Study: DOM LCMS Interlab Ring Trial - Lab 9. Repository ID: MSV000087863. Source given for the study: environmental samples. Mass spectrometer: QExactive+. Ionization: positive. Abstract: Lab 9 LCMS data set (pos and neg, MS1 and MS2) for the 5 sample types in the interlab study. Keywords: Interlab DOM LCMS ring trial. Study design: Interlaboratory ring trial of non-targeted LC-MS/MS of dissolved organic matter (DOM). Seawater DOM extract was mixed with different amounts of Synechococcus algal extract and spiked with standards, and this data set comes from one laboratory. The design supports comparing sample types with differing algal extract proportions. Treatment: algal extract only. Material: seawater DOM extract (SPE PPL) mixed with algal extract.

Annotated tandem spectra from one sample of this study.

MsmsSpectrum(spectrum=1, parentMz=325.2369, charge="1+", retentionTimeS=475, mz_values=[67.0549, 81.0704, 93.0703, 95.0859, 99.0808, 107.0858, 109.1014, 113.0963, 121.1013, 125.0962, 133.1011, 141.1273, 155.1064, 223.2053, 275.2003, 289.2156, 307.2265, 325.2368], intensity_values=[51.03, 87.06, 49.37, 86.52, 40.92, 52.25, 77.44, 40.48, 61.96, 41.92, 45.07, 57.08, 84.03, 43.14, 100.00, 46.07, 54.88, 87.55], label=["C5H7+", "C6H9+", "C7H9+", "C7H11+", "C6H11O+", "C8H11+", "C8H13+", "C7H13O+", "C9H13+", "C8H13O+", "C10H13+", "C9H17O+", "C9H15O2+", "C15H27O+", "C18H27O2+ (CH6O2 lost)", "", "C19H31O3+ (H2O lost)", "C19H33O4+ precursor"])
Composition C19H33O4+; not identified further.

MsmsSpectrum(spectrum=2, parentMz=233.1169, charge="1+", retentionTimeS=479, mz_values=[119.0857, 131.0855, 142.0777, 145.1011, 157.1011, 159.0804, 159.1168, 171.1167, 173.0959, 173.1323, 183.0803, 187.1116, 194.9404, 201.0908, 212.9509, 215.1065, 219.1013, 233.1172], intensity_values=[5.46, 5.73, 6.49, 7.06, 32.01, 13.60, 5.33, 4.82, 17.48, 5.91, 20.51, 4.44, 13.93, 100.00, 11.56, 7.37, 46.51, 33.30], label=["C9H11+", "C10H11+", "", "C11H13+ (C3H4O3 lost)", "C12H13+ (C2H4O3 lost)", "C11H11O+ (C3H6O2 lost)", "C12H15+ (C2H2O3 lost)", "C13H15+ (CH2O3 lost)", "C12H13O+ (C2H4O2 lost)", "", "C13H11O+ (CH6O2 lost)", "C13H15O+ (CH2O2 lost)", "", "C13H13O2+ (CH4O lost)", "", "C14H15O2+ (H2O lost)", "C13H15O3+ (CH2 lost)", "C14H17O3+ precursor"])
Composition C14H17O3+; not identified further.

MsmsSpectrum(spectrum=3, parentMz=320.2064, charge="1+", retentionTimeS=480, mz_values=[85.0289, 97.1016, 125.0962, 133.1012, 151.1116, 153.0908, 161.0959, 179.1064, 189.0909, 203.1276, 207.1014, 211.1327, 225.1119, 239.1275, 243.1589, 257.1383, 271.1536, 289.1645], intensity_values=[13.71, 10.38, 20.83, 26.22, 10.70, 13.45, 19.74, 30.42, 16.10, 56.05, 54.44, 49.76, 46.46, 100.00, 73.58, 10.24, 25.10, 9.72], label=["C4H5O2+", "C7H13+", "C8H13O+", "C10H13+", "C10H15O+", "C9H13O2+", "C11H13O+", "", "C12H13O2+", "C10H19O4+", "C12H15O3+", "C12H19O3+", "C12H17O4+ (C3H13NO2 lost)", "C13H19O4+ (C2H11NO2 lost)", "C13H23O4+ (C2H7NO2 lost)", "C13H21O5+ (C2H9NO lost)", "C14H23O5+ (CH7NO lost)", "C14H25O6+ (CH5N lost)"])
Ion C15H30NO6+, likely [M+NH4]+ of C15H26O6; structure open.
